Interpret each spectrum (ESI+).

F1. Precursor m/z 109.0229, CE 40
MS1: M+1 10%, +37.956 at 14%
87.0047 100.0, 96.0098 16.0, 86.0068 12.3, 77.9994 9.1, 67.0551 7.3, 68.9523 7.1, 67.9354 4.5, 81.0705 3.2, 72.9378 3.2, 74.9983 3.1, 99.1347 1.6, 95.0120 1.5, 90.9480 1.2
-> No annotation. tR 12.7 min.

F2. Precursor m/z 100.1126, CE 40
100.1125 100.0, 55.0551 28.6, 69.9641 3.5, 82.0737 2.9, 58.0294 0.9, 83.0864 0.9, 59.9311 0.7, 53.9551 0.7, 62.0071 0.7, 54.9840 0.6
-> The ion is C6H14N+. tR 12.7 min.

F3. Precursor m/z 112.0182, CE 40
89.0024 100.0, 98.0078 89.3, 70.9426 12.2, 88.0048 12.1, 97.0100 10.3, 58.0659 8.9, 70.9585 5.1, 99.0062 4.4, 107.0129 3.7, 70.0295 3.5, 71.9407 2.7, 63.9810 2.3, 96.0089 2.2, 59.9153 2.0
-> No annotation. tR 12.7 min.

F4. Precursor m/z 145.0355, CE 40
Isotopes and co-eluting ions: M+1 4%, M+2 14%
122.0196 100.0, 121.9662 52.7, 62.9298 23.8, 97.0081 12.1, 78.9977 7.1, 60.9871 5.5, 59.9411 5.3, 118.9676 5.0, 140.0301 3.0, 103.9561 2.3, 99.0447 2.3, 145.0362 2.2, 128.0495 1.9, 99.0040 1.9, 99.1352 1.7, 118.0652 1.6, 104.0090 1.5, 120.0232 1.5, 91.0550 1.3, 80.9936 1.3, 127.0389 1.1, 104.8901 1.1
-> Unassigned. tR 12.7 min.

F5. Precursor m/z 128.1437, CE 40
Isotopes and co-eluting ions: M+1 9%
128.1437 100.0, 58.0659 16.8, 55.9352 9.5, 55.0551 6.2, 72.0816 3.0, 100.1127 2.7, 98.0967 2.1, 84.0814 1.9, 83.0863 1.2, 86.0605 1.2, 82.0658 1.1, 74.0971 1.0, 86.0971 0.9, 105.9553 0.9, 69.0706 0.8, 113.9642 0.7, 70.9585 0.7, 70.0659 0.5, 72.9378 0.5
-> Fragment formulas: 100.1127 C6H14N+, 98.0967 C6H12N+, 84.0814 C5H10N+, 72.0816 C4H10N+, 58.0659 C3H8N+, 55.0551 C4H7+. The ion is C8H18N+. tR 12.7 min.

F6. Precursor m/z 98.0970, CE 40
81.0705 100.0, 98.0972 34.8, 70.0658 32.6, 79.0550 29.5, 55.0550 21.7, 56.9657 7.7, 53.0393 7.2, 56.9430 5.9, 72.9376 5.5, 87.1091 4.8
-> Fragment formulas: 81.0705 C6H9+, 70.0658 C4H8N+, 55.0550 C4H7+. The ion is C6H12N+. tR 12.8 min.

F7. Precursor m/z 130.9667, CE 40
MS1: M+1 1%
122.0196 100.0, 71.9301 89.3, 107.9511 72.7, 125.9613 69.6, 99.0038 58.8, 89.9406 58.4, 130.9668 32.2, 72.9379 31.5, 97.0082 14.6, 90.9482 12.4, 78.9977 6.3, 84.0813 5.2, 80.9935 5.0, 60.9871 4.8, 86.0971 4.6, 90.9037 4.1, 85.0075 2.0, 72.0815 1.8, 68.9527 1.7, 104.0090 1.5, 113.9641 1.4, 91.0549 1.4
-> Unassigned. tR 12.8 min.

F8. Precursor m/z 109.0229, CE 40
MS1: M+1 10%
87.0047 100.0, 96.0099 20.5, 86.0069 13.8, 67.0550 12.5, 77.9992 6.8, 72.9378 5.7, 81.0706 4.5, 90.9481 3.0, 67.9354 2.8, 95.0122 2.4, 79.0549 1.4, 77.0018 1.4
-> No annotation. tR 12.8 min.

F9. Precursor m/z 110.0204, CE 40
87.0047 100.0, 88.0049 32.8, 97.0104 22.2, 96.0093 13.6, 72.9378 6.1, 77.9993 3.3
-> No annotation. tR 12.8 min.

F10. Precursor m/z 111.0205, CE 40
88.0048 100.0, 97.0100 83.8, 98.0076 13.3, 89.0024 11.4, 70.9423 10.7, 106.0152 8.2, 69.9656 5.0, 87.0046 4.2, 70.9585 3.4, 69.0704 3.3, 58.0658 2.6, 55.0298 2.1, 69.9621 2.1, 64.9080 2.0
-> No confident match or formula. tR 12.8 min.

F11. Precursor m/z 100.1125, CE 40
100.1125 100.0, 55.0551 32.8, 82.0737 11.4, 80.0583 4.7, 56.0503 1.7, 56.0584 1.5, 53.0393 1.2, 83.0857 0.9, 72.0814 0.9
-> The ion is C6H14N+. tR 12.8 min.

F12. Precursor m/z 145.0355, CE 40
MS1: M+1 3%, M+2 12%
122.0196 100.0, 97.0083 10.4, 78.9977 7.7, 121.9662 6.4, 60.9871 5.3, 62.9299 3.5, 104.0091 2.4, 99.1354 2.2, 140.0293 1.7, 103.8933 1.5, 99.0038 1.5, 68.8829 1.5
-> Unknown. tR 12.8 min.

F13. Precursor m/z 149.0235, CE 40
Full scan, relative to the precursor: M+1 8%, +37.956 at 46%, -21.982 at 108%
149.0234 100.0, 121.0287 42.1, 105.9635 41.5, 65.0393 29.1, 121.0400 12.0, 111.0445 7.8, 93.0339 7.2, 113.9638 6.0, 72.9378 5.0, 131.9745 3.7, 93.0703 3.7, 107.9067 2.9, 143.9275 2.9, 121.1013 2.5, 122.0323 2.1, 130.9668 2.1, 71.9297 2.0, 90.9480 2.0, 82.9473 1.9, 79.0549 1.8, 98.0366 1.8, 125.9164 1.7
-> Assigned ions: 121.0287 C7H5O2+, 93.0339 C6H5O+, 65.0393 C5H5+. The ion is C8H5O3+. tR 12.9 min.

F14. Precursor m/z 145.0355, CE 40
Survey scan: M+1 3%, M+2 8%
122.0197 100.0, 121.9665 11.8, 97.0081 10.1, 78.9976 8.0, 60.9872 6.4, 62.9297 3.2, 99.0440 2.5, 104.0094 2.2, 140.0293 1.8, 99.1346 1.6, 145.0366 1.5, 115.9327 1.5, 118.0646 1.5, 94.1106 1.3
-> No confident match or formula. tR 13.0 min.

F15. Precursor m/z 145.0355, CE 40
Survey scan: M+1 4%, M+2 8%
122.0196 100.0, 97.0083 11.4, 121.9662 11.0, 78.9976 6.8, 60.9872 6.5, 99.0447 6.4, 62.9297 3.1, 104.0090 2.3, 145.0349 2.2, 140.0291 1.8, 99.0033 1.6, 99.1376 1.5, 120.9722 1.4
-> No confident match or formula. tR 13.1 min.

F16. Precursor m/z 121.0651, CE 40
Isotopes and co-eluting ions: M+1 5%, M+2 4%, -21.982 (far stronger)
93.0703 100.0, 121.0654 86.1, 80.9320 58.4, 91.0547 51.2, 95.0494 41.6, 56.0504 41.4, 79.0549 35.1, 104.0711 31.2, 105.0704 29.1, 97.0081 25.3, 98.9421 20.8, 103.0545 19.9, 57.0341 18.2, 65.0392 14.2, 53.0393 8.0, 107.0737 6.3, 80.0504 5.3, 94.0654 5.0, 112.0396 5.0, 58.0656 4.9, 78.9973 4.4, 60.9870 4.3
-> Fragment formulas: 95.0494 C6H7O+, 93.0703 C7H9+, 91.0547 C7H7+, 79.0549 C6H7+. The ion is C8H9O+. tR 13.1 min.

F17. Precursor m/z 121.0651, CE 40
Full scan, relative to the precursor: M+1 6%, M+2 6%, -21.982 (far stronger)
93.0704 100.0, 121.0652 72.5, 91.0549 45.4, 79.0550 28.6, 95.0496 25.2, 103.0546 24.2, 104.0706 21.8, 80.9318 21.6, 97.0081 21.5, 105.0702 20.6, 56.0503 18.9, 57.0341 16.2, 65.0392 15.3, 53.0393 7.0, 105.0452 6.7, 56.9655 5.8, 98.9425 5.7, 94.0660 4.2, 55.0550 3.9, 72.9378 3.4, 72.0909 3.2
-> Peaks explained: 103.0546 C8H7+, 95.0496 C6H7O+, 93.0704 C7H9+, 91.0549 C7H7+, 79.0550 C6H7+, 57.0341 C3H5O+. The ion is C8H9O+. tR 13.2 min.

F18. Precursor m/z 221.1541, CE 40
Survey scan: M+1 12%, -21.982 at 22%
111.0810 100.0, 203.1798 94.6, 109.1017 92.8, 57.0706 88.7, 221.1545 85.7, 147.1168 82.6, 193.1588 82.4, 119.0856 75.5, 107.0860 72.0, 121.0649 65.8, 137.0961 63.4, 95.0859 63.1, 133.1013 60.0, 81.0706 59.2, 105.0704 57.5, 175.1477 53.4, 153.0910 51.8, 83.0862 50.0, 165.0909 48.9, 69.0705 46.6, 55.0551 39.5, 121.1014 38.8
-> Fragment formulas: 147.1168 C11H15+, 111.0810 C7H11O+, 109.1017 C8H13+, 57.0706 C4H9+. The ion is C14H21O2+. tR 13.3 min.

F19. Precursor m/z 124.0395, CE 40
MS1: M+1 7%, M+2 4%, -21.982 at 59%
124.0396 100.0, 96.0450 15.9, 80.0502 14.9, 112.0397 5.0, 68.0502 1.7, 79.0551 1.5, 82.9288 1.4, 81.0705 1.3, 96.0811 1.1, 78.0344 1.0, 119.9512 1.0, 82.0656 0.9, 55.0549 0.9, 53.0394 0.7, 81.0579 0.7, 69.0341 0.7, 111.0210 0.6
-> Peaks explained: 96.0450 C5H6NO+, 80.0502 C5H6N+, 78.0344 C5H4N+, 68.0502 C4H6N+. Level 3: C6H5NO2 | [M+H]+ | nicotinic acid or isomer | n1cccc(C(=O)O)c1 Could also be Isonicotinic acid (O=C(O)c1ccncc1). Belongs to Pyridines and derivatives. tR 13.3 min.

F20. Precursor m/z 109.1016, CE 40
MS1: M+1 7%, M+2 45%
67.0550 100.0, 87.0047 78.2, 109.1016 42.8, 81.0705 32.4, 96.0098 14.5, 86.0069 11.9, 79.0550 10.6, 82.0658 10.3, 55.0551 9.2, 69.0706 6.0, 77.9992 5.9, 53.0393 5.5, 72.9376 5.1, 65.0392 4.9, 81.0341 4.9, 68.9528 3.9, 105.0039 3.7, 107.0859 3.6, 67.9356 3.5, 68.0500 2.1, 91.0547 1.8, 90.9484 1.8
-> Assigned ions: 81.0705 C6H9+, 79.0550 C6H7+, 69.0706 C5H9+, 67.0550 C5H7+, 55.0551 C4H7+, 53.0393 C4H5+. The ion is C8H13+. tR 13.3 min.

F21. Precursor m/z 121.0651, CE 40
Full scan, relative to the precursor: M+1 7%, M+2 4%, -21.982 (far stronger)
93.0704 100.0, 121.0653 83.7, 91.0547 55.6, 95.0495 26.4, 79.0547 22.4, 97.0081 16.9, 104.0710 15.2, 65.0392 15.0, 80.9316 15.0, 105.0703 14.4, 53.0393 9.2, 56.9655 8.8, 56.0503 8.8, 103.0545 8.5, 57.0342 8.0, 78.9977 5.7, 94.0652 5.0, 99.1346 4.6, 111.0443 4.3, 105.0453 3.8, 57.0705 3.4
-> Assigned ions: 95.0495 C6H7O+, 93.0704 C7H9+, 91.0547 C7H7+, 79.0547 C6H7+. The ion is C8H9O+. tR 13.3 min.

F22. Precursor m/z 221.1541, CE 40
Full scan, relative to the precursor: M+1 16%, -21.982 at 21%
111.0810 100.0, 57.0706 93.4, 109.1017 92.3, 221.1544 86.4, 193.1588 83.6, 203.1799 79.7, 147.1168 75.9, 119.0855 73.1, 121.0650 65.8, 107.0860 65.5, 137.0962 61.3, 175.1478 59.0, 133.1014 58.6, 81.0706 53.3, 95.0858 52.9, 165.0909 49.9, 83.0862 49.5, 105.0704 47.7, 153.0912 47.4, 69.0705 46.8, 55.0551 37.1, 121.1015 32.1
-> Peaks explained: 111.0810 C7H11O+, 109.1017 C8H13+, 57.0706 C4H9+. The ion is C14H21O2+. tR 13.4 min.

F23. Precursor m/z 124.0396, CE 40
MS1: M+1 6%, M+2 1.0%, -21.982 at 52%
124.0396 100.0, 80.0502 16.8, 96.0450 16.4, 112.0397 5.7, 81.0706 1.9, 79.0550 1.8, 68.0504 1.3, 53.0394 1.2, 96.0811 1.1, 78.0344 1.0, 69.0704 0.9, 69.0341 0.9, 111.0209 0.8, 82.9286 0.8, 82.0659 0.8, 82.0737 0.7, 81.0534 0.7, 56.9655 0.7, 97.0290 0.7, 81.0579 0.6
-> The precursor loses CO (carbon monoxide) to 96.0450, CO2 (carbon dioxide) to 80.0502, CH2O2 (formic acid (or H2O + CO)) to 78.0344. Formula C6H5NO2, ion [M+H]+. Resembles nicotinic acid (O=C(O)c1cccnc1) but not peak for peak; possibly an isomer. Alternative with the same formula: Isonicotinic acid (O=C(O)c1ccncc1). Compound class: Organoheterocyclic compounds > Pyridines and derivatives. tR 13.4 min.

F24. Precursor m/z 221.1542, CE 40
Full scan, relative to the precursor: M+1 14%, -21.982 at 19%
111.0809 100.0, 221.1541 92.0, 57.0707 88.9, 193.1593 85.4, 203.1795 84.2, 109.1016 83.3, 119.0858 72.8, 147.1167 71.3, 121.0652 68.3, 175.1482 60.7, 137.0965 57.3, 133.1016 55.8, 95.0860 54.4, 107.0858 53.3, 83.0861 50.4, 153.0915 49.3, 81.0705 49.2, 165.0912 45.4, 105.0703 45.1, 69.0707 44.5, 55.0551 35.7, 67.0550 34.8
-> Fragment formulas: 111.0809 C7H11O+, 57.0707 C4H9+. The ion is C14H21O2+. tR 13.5 min.

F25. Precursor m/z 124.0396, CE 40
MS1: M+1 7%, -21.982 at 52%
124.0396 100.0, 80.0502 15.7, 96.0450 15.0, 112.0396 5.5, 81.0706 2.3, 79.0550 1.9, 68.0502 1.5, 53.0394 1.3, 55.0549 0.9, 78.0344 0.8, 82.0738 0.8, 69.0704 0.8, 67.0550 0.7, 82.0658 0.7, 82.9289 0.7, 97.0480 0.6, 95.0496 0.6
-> Peaks explained: 96.0450 C5H6NO+, 80.0502 C5H6N+, 68.0502 C4H6N+, 53.0394 C4H5+. Tentative: nicotinic acid (C6H5NO2, [M+H]+), O=C(O)c1cccnc1, or a close isomer. The isomer Isonicotinic acid (O=C(O)c1ccncc1) fits about as well. (Organoheterocyclic compounds / Pyridines and derivatives). tR 13.5 min.

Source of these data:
Organism: Mus musculus
Acquired on: ABI Sciex 5600 TripleTOF
Preparation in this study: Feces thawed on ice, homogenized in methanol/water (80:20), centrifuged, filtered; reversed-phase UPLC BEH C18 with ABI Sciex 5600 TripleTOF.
This injection: treatment: ovariectomy plus saline injection; material: Feces; chromatography: Reversed phase; ACQUITY UPLC BEH C18 (100 x 2.1mm,1.7um); sample source: feces
Study: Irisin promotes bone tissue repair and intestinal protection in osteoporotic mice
